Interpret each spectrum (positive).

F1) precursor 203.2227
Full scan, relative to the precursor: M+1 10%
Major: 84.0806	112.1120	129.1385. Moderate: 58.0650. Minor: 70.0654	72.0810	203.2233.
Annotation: C10H26N4, seen as [M+H]+. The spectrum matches Spermine, NCCCNCCCCNCCCN (MSI level 2). RT 8.0 min. Energy setting: 50.
Annotated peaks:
58.0650: C3H8N+
70.0654: C4H8N+
72.0810: C4H10N+
84.0806: C5H10N+
129.1385: C7H17N2+ (*CCCCNCCCN)
203.2233: C10H27N4+ precursor

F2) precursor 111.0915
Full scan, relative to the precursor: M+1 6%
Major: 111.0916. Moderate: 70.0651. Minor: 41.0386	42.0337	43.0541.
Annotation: The ion is C6H11N2+. Confidence 0.99. RT 8.0 min. Energy setting: 50.
Annotated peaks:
42.0337: C2H4N+ (C4H7N lost)
43.0541: C3H7+ (C3H4N2 lost)
70.0651: C4H8N+ (C2H3N lost)
111.0916: C6H11N2+ precursor

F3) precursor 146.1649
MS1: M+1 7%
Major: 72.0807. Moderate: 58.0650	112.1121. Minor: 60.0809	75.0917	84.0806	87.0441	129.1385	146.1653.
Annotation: Level 2: spermidine | C7H19N3 | [M+H]+ | NCCCCNCCCN. RT 8.0 min. Energy setting: 50.
Annotated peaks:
58.0650: C3H8N+ (C4H12N2 lost)
72.0807: C4H10N+ (*CCCCN)
75.0917: C3H11N2+ (C4H9N lost)
129.1385: C7H17N2+ (NH3 lost)
146.1653: C7H20N3+ precursor

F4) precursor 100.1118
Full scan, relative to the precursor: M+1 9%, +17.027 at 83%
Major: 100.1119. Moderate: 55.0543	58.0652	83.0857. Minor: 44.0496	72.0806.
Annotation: The ion is C6H14N+. Confidence 1.00. RT 8.0 min. Energy setting: 50.
Annotated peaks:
44.0496: C2H6N+ (C4H8 lost)
55.0543: C4H7+ (C2H7N lost)
58.0652: C3H8N+ (C3H6 lost)
72.0806: C4H10N+ (C2H4 lost)
83.0857: C6H11+ (NH3 lost)
100.1119: C6H14N+ precursor

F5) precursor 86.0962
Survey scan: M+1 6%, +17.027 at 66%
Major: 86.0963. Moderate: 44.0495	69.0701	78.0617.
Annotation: The ion is C5H12N+. Possibly formed in the source. Confidence 1.00. RT 8.0 min. Energy setting: 50.
Annotated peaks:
44.0495: C2H6N+ (C3H6 lost)
69.0701: C5H9+ (NH3 lost)
86.0963: C5H12N+ precursor

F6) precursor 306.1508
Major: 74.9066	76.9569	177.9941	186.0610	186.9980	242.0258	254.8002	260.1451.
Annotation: No confident match or formula. RT 8.0 min. Energy setting: 50.

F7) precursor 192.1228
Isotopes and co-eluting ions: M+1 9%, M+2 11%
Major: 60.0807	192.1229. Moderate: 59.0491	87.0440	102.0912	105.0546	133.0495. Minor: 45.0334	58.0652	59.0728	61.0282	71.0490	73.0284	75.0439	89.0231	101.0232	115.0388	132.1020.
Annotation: Ion C8H18NO4+, likely [M]+ of C8H18NO4; structure open. Confidence 0.75. RT 8.0 min. Energy setting: 50.
Annotated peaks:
45.0334: C2H5O+
58.0652: C3H8N+
59.0491: C3H7O+
60.0807: C3H10N+
61.0282: C2H5O2+
71.0490: C4H7O+
73.0284: C3H5O2+
75.0439: C3H7O2+
87.0440: C4H7O2+
89.0231: C3H5O3+
101.0232: C4H5O3+ (C4H13NO lost)
102.0912: C5H12NO+ (C3H6O3 lost)
105.0546: C4H9O3+ (C4H9NO lost)
115.0388: C5H7O3+ (C3H11NO lost)
133.0495: C5H9O4+ (C3H9N lost)
192.1229: C8H18NO4+ precursor
Possible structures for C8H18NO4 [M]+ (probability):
COC(C(=O)O)C(O)C[N+](C)(C)C (in silico) (0.15)
COC(=O)C(O)C(O)C[N+](C)(C)C (in silico) (0.04)
other (0.81)

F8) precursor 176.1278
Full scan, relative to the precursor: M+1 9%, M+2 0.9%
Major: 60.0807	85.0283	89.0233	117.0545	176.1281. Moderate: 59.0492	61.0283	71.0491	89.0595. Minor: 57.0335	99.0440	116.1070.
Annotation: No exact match. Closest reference: Carnitine, C[N+](C)(C)CC(O)CC(=O)[O-] ([M+H]+ 162.1125), shifted by +14.0157 (+CH2). Likely C8H17NO3, observed as [M+H]+. Treat the relationship as a lead only. RT 8.0 min. Energy setting: 50.
Annotated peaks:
57.0335: C3H5O+
60.0807: C3H10N+
61.0283: C2H5O2+
71.0491: C4H7O+
85.0283: C4H5O2+ (C4H13NO lost)
99.0440: C5H7O2+ (C3H11NO lost)
116.1070: C6H14NO+ (C2H4O2 lost)
117.0545: C5H9O3+ (C3H9N lost)
176.1281: C8H18NO3+ precursor

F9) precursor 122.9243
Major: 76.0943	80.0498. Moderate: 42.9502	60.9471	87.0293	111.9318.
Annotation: No annotation. RT 8.0 min. Energy setting: 50.

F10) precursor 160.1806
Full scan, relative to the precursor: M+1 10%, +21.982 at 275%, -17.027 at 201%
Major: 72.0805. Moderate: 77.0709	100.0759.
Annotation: The ion is C8H22N3+. Confidence 1.00. RT 8.0 min. Energy setting: 50.
Annotated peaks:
72.0805: C4H10N+ (C4H12N2 lost)

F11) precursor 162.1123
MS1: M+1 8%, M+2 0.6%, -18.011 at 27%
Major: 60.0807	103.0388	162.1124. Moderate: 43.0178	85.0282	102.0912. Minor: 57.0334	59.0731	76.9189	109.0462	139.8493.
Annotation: The ion is C7H16NO3+. Confidence 1.00. RT 8.1 min. Energy setting: 50.
Annotated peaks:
43.0178: C2H3O+
57.0334: C3H5O+
60.0807: C3H10N+
85.0282: C4H5O2+ (C3H11NO lost)
102.0912: C5H12NO+ (C2H4O2 lost)
103.0388: C4H7O3+ (C3H9N lost)
162.1124: C7H16NO3+ precursor

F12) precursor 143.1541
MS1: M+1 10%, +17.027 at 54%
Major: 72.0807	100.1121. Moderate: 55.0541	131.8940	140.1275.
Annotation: The ion is C8H19N2+. Confidence 1.00. RT 8.1 min. Energy setting: 50.
Annotated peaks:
55.0541: C4H7+ (C4H12N2 lost)
72.0807: C4H10N+ (C4H9N lost)
100.1121: C6H14N+ (C2H5N lost)

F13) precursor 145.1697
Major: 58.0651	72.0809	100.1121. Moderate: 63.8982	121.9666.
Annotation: Ion C8H21N2+, likely [M+H]+ of C8H20N2; structure open. Confidence 0.97. RT 8.1 min. Energy setting: 50.
Annotated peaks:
58.0651: C3H8N+ (C5H13N lost)
72.0809: C4H10N+ (C4H11N lost)
100.1121: C6H14N+ (C2H7N lost)
Possible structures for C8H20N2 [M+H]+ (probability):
1-N,1-N,3-N,3-N-tetramethylbutane-1,3-diamine, CC(CCN(C)C)N(C)C (0.12)
1-N,3-N-diethylbutane-1,3-diamine, CCNCCC(C)NCC (0.03)
other (0.85)

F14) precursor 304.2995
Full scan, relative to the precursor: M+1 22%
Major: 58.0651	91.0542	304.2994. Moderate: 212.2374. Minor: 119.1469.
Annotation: [M]+ of C21H38N: Benzododecinium, CCCCCCCCCCCC[N+](C)(C)Cc1ccccc1, or an isomer much like it. Confidence 0.97. RT 8.1 min. Energy setting: 50.
Annotated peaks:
58.0651: C3H8N+
91.0542: C7H7+
212.2374: C14H30N+ (C7H8 lost)
304.2994: C21H38N+ precursor
Possible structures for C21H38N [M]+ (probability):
Benzododecinium, CCCCCCCCCCCC[N+](C)(C)Cc1ccccc1 (0.97)
other (0.03)

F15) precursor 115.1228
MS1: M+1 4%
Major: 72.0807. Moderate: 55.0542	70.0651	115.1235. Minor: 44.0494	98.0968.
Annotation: Ion C6H15N2+, likely [M+H]+ of C6H14N2; structure open. Confidence 0.74. RT 8.1 min. Energy setting: 50.
Annotated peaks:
55.0542: C4H7+ (C2H8N2 lost)
70.0651: C4H8N+ (C2H7N lost)
72.0807: C4H10N+ (C2H5N lost)
98.0968: C6H12N+ (NH3 lost)
115.1235: C6H15N2+ precursor
Possible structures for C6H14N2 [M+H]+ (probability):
2,4,5-trimethylimidazolidine, CC1NC(C)C(C)N1 (0.05)
2-methyl-1,3-diazepane, CC1NCCCCN1 (0.04)
N'-ethenylbutane-1,4-diamine, C=CNCCCCN (0.04)
2-(aziridin-1-yl)-2-methylpropan-1-amine, CC(C)(CN)N1CC1 (0.03)
other (0.84)

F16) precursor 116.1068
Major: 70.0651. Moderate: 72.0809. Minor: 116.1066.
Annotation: The ion is C6H14NO+. Confidence 1.00. RT 8.1 min. Energy setting: 50.
Annotated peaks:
70.0651: C4H8N+ (C2H6O lost)
72.0809: C4H10N+ (C2H4O lost)
116.1066: C6H14NO+ precursor

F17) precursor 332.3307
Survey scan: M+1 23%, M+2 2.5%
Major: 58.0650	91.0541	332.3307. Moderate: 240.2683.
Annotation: The ion is C23H42N+. Confidence 1.00. RT 8.1 min. Energy setting: 50.
Annotated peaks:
58.0650: C3H8N+
91.0541: C7H7+
240.2683: C16H34N+ (C7H8 lost)
332.3307: C23H42N+ precursor

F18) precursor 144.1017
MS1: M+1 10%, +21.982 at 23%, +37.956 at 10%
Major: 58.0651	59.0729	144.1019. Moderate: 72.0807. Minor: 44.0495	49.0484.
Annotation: The ion is C7H14NO2+. Confidence 1.00. RT 8.1 min. Energy setting: 50.
Annotated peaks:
44.0495: C2H6N+
58.0651: C3H8N+ (C4H6O2 lost)
72.0807: C4H10N+ (C3H4O2 lost)
144.1019: C7H14NO2+ precursor

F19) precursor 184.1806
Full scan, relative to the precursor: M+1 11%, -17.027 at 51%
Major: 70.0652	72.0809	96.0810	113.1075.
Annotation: The ion is C10H22N3+. Confidence 1.00. RT 8.1 min. Energy setting: 50.
Annotated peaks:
70.0652: C4H8N+
72.0809: C4H10N+
96.0810: C6H10N+ (C4H12N2 lost)
113.1075: C6H13N2+ (C4H9N lost)

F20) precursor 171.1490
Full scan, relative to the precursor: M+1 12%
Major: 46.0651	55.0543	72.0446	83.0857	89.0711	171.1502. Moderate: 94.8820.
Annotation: C9H18N2O, seen as [M+H]+; assigned to 3-Cyclohexyl-1,1-dimethylurea, CN(C)C(=O)NC1CCCCC1. Confidence 0.92. RT 8.1 min. Energy setting: 50.
Annotated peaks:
46.0651: C2H8N+
55.0543: C4H7+
72.0446: C3H6NO+ (C6H13N lost)
83.0857: C6H11+ (*C1CCCCC1)
89.0711: C3H9N2O+ (C6H10 lost)
171.1502: C9H19N2O+ precursor
Possible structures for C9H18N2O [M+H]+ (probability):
3-Cyclohexyl-1,1-dimethylurea, CN(C)C(=O)NC1CCCCC1 (0.92)
other (0.08)

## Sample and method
Source: Homo sapiens (uninfected)
Acquired on: Thermo Orbitrap Exploris 240
Sample: time: 8 h; health: uninfected; material: red blood cells; treatment: vehicle (DMSO); chromatography: HILIC; Atlantis Premier BEH Z-HILIC (100 x 2.1mm, 1.7um)
Title: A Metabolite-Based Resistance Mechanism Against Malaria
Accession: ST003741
